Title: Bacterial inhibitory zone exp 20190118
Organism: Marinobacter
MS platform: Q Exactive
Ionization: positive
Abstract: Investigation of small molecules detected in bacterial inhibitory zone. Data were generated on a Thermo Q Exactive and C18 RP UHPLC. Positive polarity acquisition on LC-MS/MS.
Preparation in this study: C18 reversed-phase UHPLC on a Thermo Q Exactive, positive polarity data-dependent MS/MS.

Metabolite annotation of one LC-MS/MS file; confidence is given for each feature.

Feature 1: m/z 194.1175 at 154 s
(105.034) 93, (105.070) 1713 (C8H9+ (loss of C3H7NO2)), (106.037) 159, (107.049) 353 (C7H7O+ (loss of C4H9NO)), (122.097) 346 (C8H12N+ (loss of C3H4O2)), (131.086) 95, (135.044) 4592 (C8H7O2+ (loss of C3H9N)), (136.076) 148, (148.112) 437 (C10H14N+ (loss of CH2O2)), (176.079) 138, (176.107) 104, (194.118) 10000 (C11H16NO2+ (precursor))
Assignment: Composition C11H16NO2+; not identified further. (p = 1.00).
Candidates for C11H16NO2 [M]+, with the chance of each: (4-carboxyphenyl)methyl-trimethylazanium, C[N+](C)(C)Cc1ccc(C(=O)O)cc1: 0.27; something else: 0.73

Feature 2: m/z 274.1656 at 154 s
(93.070) 2286 (C7H9+), (95.086) 2157 (C7H11+), (99.044) 3447 (C5H7O2+), (101.060) 3550 (C5H9O2+), (109.065) 1545 (C7H9O+), (111.044) 3467 (C6H7O2+), (111.080) 5938 (C7H11O+), (113.060) 5513 (C6H9O2+), (123.080) 2859 (C8H11O+), (125.060) 1864 (C7H9O2+), (139.075) 2134 (C8H11O2+), (147.117) 1399 (C11H15+), (151.112) 2021 (C10H15O+), (169.122) 1372 (C10H17O2+), (175.112) 2460 (C12H15O+ (loss of CH9NO4)), (193.122) 6426 (C12H17O2+ (loss of CH7NO3)), (203.107) 2236 (C13H15O2+ (loss of H9NO3)), (211.133) 4082 (C12H19O3+ (loss of CH5NO2)), (221.118) 5845 (C13H17O3+ (loss of 2 H2O + NH3)), (239.128) 10000 (C13H19O4+ (loss of H2O + NH3)), (257.138) 4280 (C13H21O5+ (loss of NH3)), (274.166) 1131 (C13H24NO5+ (precursor))
Assignment: Ion C13H24NO5+, likely [M+NH4]+ of C13H20O5; structure open. (p = 0.97).
Candidates for C13H20O5 [M+NH4]+, with the chance of each: CC1CC(C)(C2OC(=O)C(C)C(O)C2C)OC1=O: 0.26; CC(=O)C1(C)CC2(O)CC(C)(C(C)=O)OC2(C)O1: 0.08; something else: 0.66

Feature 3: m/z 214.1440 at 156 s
(83.086) 2146 (C6H11+), (86.060) 2062 (C4H8NO+), (96.044) 307, (100.112) 637 (C6H14N+), (105.070) 232, (114.055) 10000 (C5H8NO2+), (119.086) 637 (C9H11+ (loss of C2H9NO3)), (133.101) 217, (137.096) 207, (138.100) 366, (149.940) 302, (161.096) 772 (C11H13O+ (loss of 2 H2O + NH3)), (168.138) 996 (C10H18NO+ (loss of CH2O2)), (179.107) 2184 (C11H15O2+ (loss of H2O + NH3)), (196.133) 8398 (C11H18NO2+ (loss of H2O)), (197.117) 889 (C11H17O3+ (loss of NH3)), (214.143) 2075 (C11H20NO3+ (precursor))
Assignment: Ion C11H20NO3+, likely [M+H]+ of C11H19NO3; structure open. Likely class: Fatty Acyls. (p = 0.98).
Candidates for C11H19NO3 [M+H]+, with the chance of each: 5-(cyclohexylamino)-5-oxopentanoic acid, O=C(O)CCCC(=O)NC1CCCCC1 (in silico): 0.11; something else: 0.89

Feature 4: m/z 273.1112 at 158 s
(95.086) 275, (135.117) 386, (165.070) 500 (C13H9+), (166.078) 809, (170.154) 293, (181.101) 864 (C14H13+ (loss of C2H4O4)), (191.086) 265, (194.073) 297, (209.096) 1218 (C15H13O+ (loss of CH2O2 + H2O)), (226.180) 205, (237.091) 10000 (C16H13O2+ (loss of 2 H2O)), (273.110) 2708 (C16H17O4+ (precursor))
Assignment: Ion C16H17O4+, likely [M+H]+ of C16H16O4; structure open. (p = 0.86)

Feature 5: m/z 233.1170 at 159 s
(88.076) 252, (91.054) 335, (95.049) 10000 (C6H7O+), (105.034) 3979 (C7H5O+), (106.086) 1304, (113.060) 624 (C6H9O2+), (117.070) 315, (129.070) 267, (133.065) 771 (C9H9O+), (141.070) 289, (143.086) 255, (145.065) 262, (145.102) 248, (155.085) 459 (C12H11+ (loss of C2H6O3)), (169.101) 517 (C13H13+ (loss of CH2O2 + H2O)), (171.080) 472 (C12H11O+ (loss of C2H6O2)), (179.085) 266, (197.096) 837 (C14H13O+ (loss of 2 H2O)), (215.107) 2367 (C14H15O2+ (loss of H2O)), (215.979) 435, (216.084) 251, (233.114) 1348
Assignment: Composition C14H17O3+; not identified further. (p = 1.00)

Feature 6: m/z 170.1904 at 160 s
(87.945) 131, (97.101) 4407 (C7H13+ (loss of C4H11N)), (105.955) 191, (109.065) 105, (110.068) 201, (111.045) 96, (113.964) 232, (123.966) 313, (124.084) 129, (128.951) 105, (128.971) 514, (131.974) 111, (146.982) 1229, (170.190) 10000 (C11H24N+ (precursor))
Assignment: Composition C11H24N+; not identified further. Likely class: Organonitrogen compounds. (p = 0.99)

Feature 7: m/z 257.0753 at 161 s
(96.081) 441, (107.049) 3923 (C7H7O+), (151.033) 10000 (C7H7N2S+), (257.076) 1481 (C14H13N2OS+ (precursor))
Assignment: Ion C14H13N2OS+, likely [M+H]+ of C14H12N2OS; structure open. (p = 0.99).
Candidates for C14H12N2OS [M+H]+, with the chance of each: 2-[(1,3-benzothiazol-2-ylamino)methyl]phenol, Oc1ccccc1CNc1nc2ccccc2s1: 0.29; 2-(1H-benzimidazol-2-ylsulfanylmethyl)phenol, Oc1ccccc1CSc1nc2ccccc2[nH]1: 0.03; something else: 0.68

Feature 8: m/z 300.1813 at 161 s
(86.097) 2539, (89.060) 918 (C4H9O2+), (107.086) 594 (C8H11+), (109.065) 676 (C7H9O+), (111.044) 724 (C6H7O2+), (111.080) 1305 (C7H11O+), (135.081) 764 (C9H11O+), (153.091) 2076 (C9H13O2+), (161.096) 1073 (C11H13O+), (169.086) 1032 (C9H13O3+), (179.107) 2230 (C11H15O2+), (181.086) 10000 (C10H13O3+), (187.112) 694 (C13H15O+), (189.091) 756 (C12H13O2+), (205.123) 1582 (C13H17O2+ (loss of C2H9NO3)), (207.101) 1400 (C12H15O3+ (loss of C3H11NO2)), (223.133) 676 (C13H19O3+ (loss of C2H7NO2)), (225.112) 8545 (C12H17O4+ (loss of C3H9NO)), (247.133) 1794 (C15H19O3+ (loss of 2 H2O + NH3)), (255.026) 603, (265.144) 3760 (C15H21O4+ (loss of H2O + NH3)), (283.153) 3340 (C15H23O5+ (loss of NH3))
Assignment: Composition C15H26NO5+; not identified further. (p = 1.00)

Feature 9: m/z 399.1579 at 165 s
(102.037) 396, (114.037) 403 (C5H8NS+), (121.029) 10000 (C7H5O2+), (131.064) 486 (C5H11N2S+), (132.048) 468 (C5H10NOS+), (142.086) 242, (149.074) 4216 (C5H13N2OS+), (150.055) 228, (184.097) 299, (192.066) 6484 (C10H10NO3+), (261.127) 1351 (C11H21N2O3S+), (269.096) 5088 (C12H17N2O3S+), (381.148) 3352 (C18H25N2O5S+ (loss of H2O))
Assignment: Ion C18H27N2O6S+, likely [M+H]+ of C18H26N2O6S; structure open. (p = 1.00).
Candidates for C18H26N2O6S [M+H]+, with the chance of each: CC(C)(CO)C(O)C(=O)NCCC(=O)NCCSC(=O)c1ccc(O)cc1 (in silico): 0.10; CC(C)(CO)C(O)C(=O)NCCC(=O)NCCSC(=O)c1ccccc1O (in silico): 0.06; something else: 0.84

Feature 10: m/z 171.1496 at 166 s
(83.086) 1212 (C6H11+ (loss of C3H8N2O)), (89.071) 7222 (C3H9N2O+ (loss of C6H10)), (171.149) 10000 (C9H19N2O+ (precursor))
Assignment: Ion C9H19N2O+, likely [M+H]+ of C9H18N2O; structure open. (p = 0.94).
Candidates for C9H18N2O [M+H]+, with the chance of each: 2-amino-N-cyclohexylpropanamide, CC(N)C(=O)NC1CCCCC1: 0.08; 2-(methylamino)-N-(1-methylcyclopentyl)acetamide, CNCC(=O)NC1(C)CCCC1: 0.04; 1-Cyclohexyl-3-ethylurea, CCNC(=O)NC1CCCCC1: 0.04; something else: 0.84

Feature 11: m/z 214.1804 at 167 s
(83.086) 1501 (C6H11+), (88.076) 294, (91.054) 326, (95.085) 236, (97.065) 593 (C6H9O+), (100.112) 10000 (C6H14N+), (114.055) 338, (114.091) 3271 (C6H12NO+), (115.076) 811 (C6H11O2+ (loss of C6H13N)), (119.086) 358, (121.064) 448, (133.101) 393, (137.096) 291, (149.940) 412, (168.138) 466 (C10H18NO+ (loss of C2H6O)), (179.107) 1543, (186.091) 575, (196.133) 597, (196.170) 8525 (C12H22NO+ (loss of H2O)), (197.117) 542, (199.983) 580, (214.180) 9395 (C12H24NO2+ (precursor))
Assignment: Ion C12H24NO2+, likely [M+H]+ of C12H23NO2; structure open. (p = 0.92).
Candidates for C12H23NO2 [M+H]+, with the chance of each: N-cyclohexyl-6-hydroxyhexanamide, O=C(CCCCCO)NC1CCCCC1 (in silico): 0.17; something else: 0.83

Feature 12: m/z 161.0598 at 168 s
(95.049) 304, (103.054) 248, (105.034) 10000 (C7H5O+ (loss of C3H4O)), (105.070) 641 (C8H9+ (loss of C2O2)), (115.054) 2015 (C9H7+ (loss of CH2O2)), (117.070) 919 (C9H9+ (loss of CO2)), (133.065) 7783 (C9H9O+ (loss of CO)), (161.060) 7373 (C10H9O2+ (precursor))
Assignment: Composition C10H9O2+; not identified further. (p = 1.00)

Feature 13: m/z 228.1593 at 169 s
(82.065) 209, (83.086) 621 (C6H11+), (100.076) 1780 (C5H10NO+), (100.112) 339, (105.935) 368, (111.044) 1359 (C6H7O2+), (123.945) 270, (128.071) 3950 (C6H10NO2+), (128.951) 726, (133.101) 224, (135.081) 378, (135.946) 306, (146.097) 299, (146.961) 491, (163.940) 2106, (175.112) 326, (181.951) 1074, (182.154) 3499 (C11H20NO+ (loss of CH2O2)), (186.956) 586, (193.122) 479 (C12H17O2+ (loss of H2O + NH3)), (210.149) 10000 (C12H20NO2+ (loss of H2O)), (228.158) 1328 (C12H22NO3+ (precursor))
Assignment: Ion C12H22NO3+, likely [M+H]+ of C12H21NO3; structure open. (p = 0.99).
Candidates for C12H21NO3 [M+H]+, with the chance of each: 6-(cyclohexylamino)-6-oxohexanoic acid, O=C(O)CCCCC(=O)NC1CCCCC1: 0.10; something else: 0.90

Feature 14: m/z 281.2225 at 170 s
(81.070) 762 (C6H9+), (83.049) 517 (C5H7O+), (84.081) 481 (C5H10N+), (94.065) 540 (C6H8N+), (95.049) 299, (96.081) 428 (C6H10N+), (97.065) 798 (C6H9O+), (112.076) 8960 (C6H10NO+), (114.091) 3599 (C6H12NO+), (123.080) 263, (123.117) 4695 (C9H15+), (154.123) 1451 (C9H16NO+), (165.089) 1057, (168.138) 3721 (C10H18NO+), (193.084) 806, (199.111) 259, (217.122) 257, (223.094) 386, (223.131) 2883, (245.117) 349, (263.127) 443, (281.222) 10000 (C16H29N2O2+ (precursor))
Assignment: Composition C16H29N2O2+; not identified further. (p = 0.91)

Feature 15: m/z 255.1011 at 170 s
(91.054) 3721 (C7H7+), (95.085) 237, (97.065) 299, (109.101) 202, (119.049) 10000 (C8H7O+), (121.065) 255, (123.081) 342, (135.044) 216, (137.060) 3645 (C8H9O2+), (137.095) 273, (165.070) 253, (166.078) 285, (178.056) 242, (181.102) 233, (191.086) 435 (C15H11+ (loss of CH2O2 + H2O)), (209.096) 611 (C15H13O+ (loss of CH2O2)), (219.081) 556 (C16H11O+ (loss of 2 H2O)), (232.002) 1041, (237.091) 1039 (C16H13O2+ (loss of H2O)), (255.098) 388
Assignment: Ion C16H15O3+, likely [M+H]+ of C16H14O3; structure open. (p = 0.84)

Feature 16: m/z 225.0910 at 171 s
(91.054) 2769 (C7H7+), (119.049) 9883 (C8H7O+), (129.070) 405 (C10H9+ (loss of C5H4O2)), (131.049) 664 (C9H7O+ (loss of C6H6O)), (136.021) 571, (137.060) 2820 (C8H9O2+ (loss of C7H4)), (141.070) 1211 (C11H9+ (loss of C4H4O2)), (154.078) 1276 (C12H10+•), (155.086) 611 (C12H11+ (loss of C3H2O2)), (169.101) 1190 (C13H13+ (loss of C2O2)), (171.081) 1282 (C12H11O+ (loss of C3H2O)), (178.078) 804, (179.086) 3059 (C14H11+ (loss of CH2O2)), (181.065) 616 (C13H9O+ (loss of C2H4O)), (182.073) 1967 (C13H10O+•), (183.080) 403 (C13H11O+ (loss of C2H2O)), (197.074) 3118, (197.096) 3733 (C14H13O+ (loss of CO)), (207.080) 1719 (C15H11O+ (loss of H2O)), (208.088) 698, (210.067) 750, (225.091) 10000 (C15H13O2+ (precursor))
Assignment: Composition C15H13O2+; not identified further. (p = 1.00)

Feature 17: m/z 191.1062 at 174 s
(91.054) 1158 (C7H7+), (105.033) 1208 (C7H5O+ (loss of C5H10O)), (105.070) 926 (C8H9+ (loss of C4H6O2)), (105.963) 1017, (107.049) 5723 (C7H7O+ (loss of C5H8O)), (117.070) 1526 (C9H9+ (loss of C3H6O2)), (121.065) 2195 (C8H9O+ (loss of C4H6O)), (123.044) 994 (C7H7O2+ (loss of C5H8)), (131.049) 2932 (C9H7O+ (loss of C3H8O)), (131.085) 1534 (C10H11+ (loss of C2H4O2)), (133.065) 2832 (C9H9O+ (loss of C3H6O)), (145.065) 4331 (C10H9O+ (loss of C2H6O)), (145.101) 4453 (C11H13+ (loss of CH2O2)), (147.081) 5093 (C10H11O+ (loss of C2H4O)), (149.060) 2603 (C9H9O2+ (loss of C3H6)), (150.033) 944, (155.086) 1276 (C12H11+ (loss of 2 H2O)), (158.073) 2788 (C11H10O+•), (159.038) 3042, (163.112) 1247 (C11H15O+ (loss of CO)), (173.096) 10000 (C12H13O+ (loss of H2O)), (191.106) 6206 (C12H15O2+ (precursor))
Assignment: Composition C12H15O2+; not identified further. (p = 1.00)

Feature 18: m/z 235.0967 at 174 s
(95.049) 313, (97.065) 222, (105.034) 8564 (C7H5O+), (121.065) 241, (129.070) 260, (133.065) 367, (147.080) 10000 (C10H11O+ (loss of C3H4O3)), (171.080) 316, (173.096) 361, (175.075) 9170 (C11H11O2+ (loss of C2H4O2)), (217.086) 1359 (C13H13O3+ (loss of H2O)), (217.122) 219, (235.096) 1577 (C13H15O4+ (precursor))
Assignment: Composition C13H15O4+; not identified further. (p = 1.00)

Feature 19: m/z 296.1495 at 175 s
(87.044) 2898 (C4H7O2+), (107.049) 1006 (C7H7O+), (117.070) 1155 (C9H9+), (131.049) 1582 (C9H7O+), (141.070) 1138 (C11H9+), (145.065) 2659 (C10H9O+), (155.085) 1779 (C12H11+), (157.065) 2067 (C11H9O+), (169.101) 1738 (C13H13+), (179.085) 1785 (C14H11+), (183.081) 5479 (C13H11O+), (197.096) 7061 (C14H13O+ (loss of CH9NO4)), (201.091) 1917 (C13H13O2+ (loss of C2H9NO3)), (201.129) 922 (C14H17O+ (loss of CH5NO4)), (201.160) 802, (215.107) 1674 (C14H15O2+ (loss of CH7NO3)), (219.101) 803 (C13H15O3+ (loss of C2H7NO2)), (225.091) 6255 (C15H13O2+ (loss of H9NO3)), (243.102) 2800 (C15H15O3+ (loss of 2 H2O + NH3)), (243.138) 1343, (261.113) 10000 (C15H17O4+ (loss of H2O + NH3)), (279.123) 883 (C15H19O5+ (loss of NH3))
Assignment: Ion C15H22NO5+, likely [M+NH4]+ of C15H18O5; structure open. (p = 0.97)

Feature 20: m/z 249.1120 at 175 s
(83.049) 2595 (C5H7O+), (91.054) 623 (C7H7+), (105.034) 7686 (C7H5O+), (107.049) 1327 (C7H7O+), (111.044) 6553 (C6H7O2+), (115.054) 891 (C9H7+), (121.065) 2175 (C8H9O+), (125.060) 819 (C7H9O2+), (129.070) 1853 (C10H9+), (133.065) 8462 (C9H9O+), (143.086) 1554 (C11H11+), (157.065) 1011 (C11H9O+ (loss of C3H8O3)), (157.101) 1531 (C12H13+ (loss of C2H4O4)), (161.060) 625 (C10H9O2+ (loss of C4H8O2)), (167.086) 1150 (C13H11+ (loss of CH6O4)), (171.081) 2363 (C12H11O+ (loss of C2H6O3)), (185.096) 6289 (C13H13O+ (loss of CH2O2 + H2O)), (189.091) 7236 (C12H13O2+ (loss of C2H4O2)), (203.107) 8521 (C13H15O2+ (loss of CH2O2)), (213.091) 10000 (C14H13O2+ (loss of 2 H2O)), (231.102) 7490 (C14H15O3+ (loss of H2O)), (249.111) 4319 (C14H17O4+ (precursor))
Assignment: Ion C14H17O4+, likely [M+H]+ of C14H16O4; structure open. (p = 0.87)

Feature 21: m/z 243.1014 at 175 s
(91.054) 262, (119.049) 864, (131.049) 221, (141.070) 820, (153.070) 243, (154.078) 1318, (155.085) 409, (167.086) 575, (169.101) 5864 (C13H13+ (loss of C2H2O3)), (171.080) 271, (172.087) 1148, (178.078) 434, (179.086) 2539 (C14H11+ (loss of CH2O2 + H2O)), (181.065) 414, (182.073) 1771 (C13H10O+•), (183.080) 291 (C13H11O+ (loss of C2H4O2)), (197.096) 8662 (C14H13O+ (loss of CH2O2)), (200.082) 229, (207.081) 734 (C15H11O+ (loss of 2 H2O)), (210.067) 535, (216.077) 1215, (225.091) 10000 (C15H13O2+ (loss of H2O))
Assignment: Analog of (R)Semivioxanthin (COc1cc(O)c2c(O)c3c(cc2c1)CC(C)OC3=O); mass difference -31.9898, -O2. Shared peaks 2, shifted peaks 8. So [M+H]+ of C15H14O3. The scaffold is a hypothesis. May be an in-source fragment of 19.

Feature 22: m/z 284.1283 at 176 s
(107.049) 96 (C7H7O+), (141.070) 87 (C11H9+), (154.078) 108, (167.085) 98 (C13H11+), (169.101) 1092 (C13H13+), (179.085) 441 (C14H11+), (182.073) 192 (C13H10O+•), (197.096) 1637 (C14H13O+ (loss of C3H5NO2)), (207.080) 121 (C15H11O+ (loss of C2H7NO2)), (210.067) 98, (225.091) 1432 (C15H13O2+ (loss of C2H5NO)), (266.087) 123, (266.118) 219 (C17H16NO2+ (loss of H2O)), (284.128) 10000 (C17H18NO3+ (precursor))
Assignment: Ion C17H18NO3+, likely [M+H]+ of C17H17NO3; structure open. (p = 0.73)

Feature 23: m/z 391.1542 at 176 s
(107.049) 1350 (C7H7O+), (119.049) 944 (C8H7O+), (121.065) 1714 (C8H9O+), (135.044) 900 (C8H7O2+), (135.080) 1841 (C9H11O+), (149.023) 5542 (C8H5O3+), (167.086) 823 (C13H11+), (195.080) 940 (C14H11O+), (209.096) 974 (C15H13O+), (223.075) 745 (C15H11O2+), (237.091) 1447 (C16H13O2+), (239.107) 889 (C16H15O2+), (251.071) 990 (C16H11O3+), (253.086) 1632 (C16H13O3+), (267.101) 684 (C17H15O3+), (269.081) 3052 (C16H13O4+), (327.138) 1777 (C23H19O2+ (loss of CH2O2 + H2O)), (337.124) 926 (C24H17O2+ (loss of 3 H2O)), (343.133) 3372 (C23H19O3+ (loss of CH4O2)), (345.149) 2230 (C23H21O3+ (loss of CH2O2)), (355.133) 10000 (C24H19O3+ (loss of 2 H2O)), (373.144) 7583 (C24H21O4+ (loss of H2O))
Assignment: Ion C24H23O5+, likely [M+H]+ of C24H22O5; structure open. (p = 0.96)

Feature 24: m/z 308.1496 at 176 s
(93.070) 967 (C7H9+), (97.065) 1250 (C6H9O+), (107.049) 1965 (C7H7O+), (117.070) 1322 (C9H9+), (121.065) 1251 (C8H9O+), (131.086) 1488 (C10H11+), (149.059) 2274 (C9H9O2+), (157.065) 1830 (C11H9O+), (159.080) 3032 (C11H11O+), (167.071) 10000 (C9H11O3+), (167.086) 1523 (C13H11+), (177.091) 4697 (C11H13O2+), (195.080) 2190 (C14H11O+), (209.096) 4456 (C15H13O+ (loss of CH9NO4)), (213.091) 1541 (C14H13O2+ (loss of C2H9NO3)), (227.107) 2195 (C15H15O2+ (loss of CH7NO3)), (237.091) 4204 (C16H13O2+ (loss of H9NO3)), (247.005) 2849, (255.101) 4109 (C16H15O3+ (loss of 2 H2O + NH3)), (262.029) 2150, (273.112) 1975 (C16H17O4+ (loss of H2O + NH3)), (291.123) 1265 (C16H19O5+ (loss of NH3))
Assignment: Ion C16H22NO5+, likely [M+NH4]+ of C16H18O5; structure open. (p = 0.98)

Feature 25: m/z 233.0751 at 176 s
(88.022) 10000 (C3H6NS+), (116.017) 4612 (C4H6NOS+), (118.065) 425 (C8H8N+), (130.065) 2451 (C9H8N+), (134.027) 329, (145.076) 579 (C9H9N2+ (loss of C3H4OS)), (162.037) 452 (C9H8NS+ (loss of C3H5NO)), (205.080) 4365 (C11H13N2S+ (loss of CO)), (215.064) 513 (C12H11N2S+ (loss of H2O)), (233.075) 4888 (C12H13N2OS+ (precursor))
Assignment: Ion C12H13N2OS+, likely [M+H]+ of C12H12N2OS; structure open. (p = 0.97).
Candidates for C12H12N2OS [M+H]+, with the chance of each: O=C1NCCSC1c1c[nH]c2ccccc12 (in silico): 0.08; O=C1SCCNC1c1c[nH]c2ccccc12 (in silico): 0.05; O=CN1CCSC1c1c[nH]c2ccccc12 (in silico): 0.04; something else: 0.83
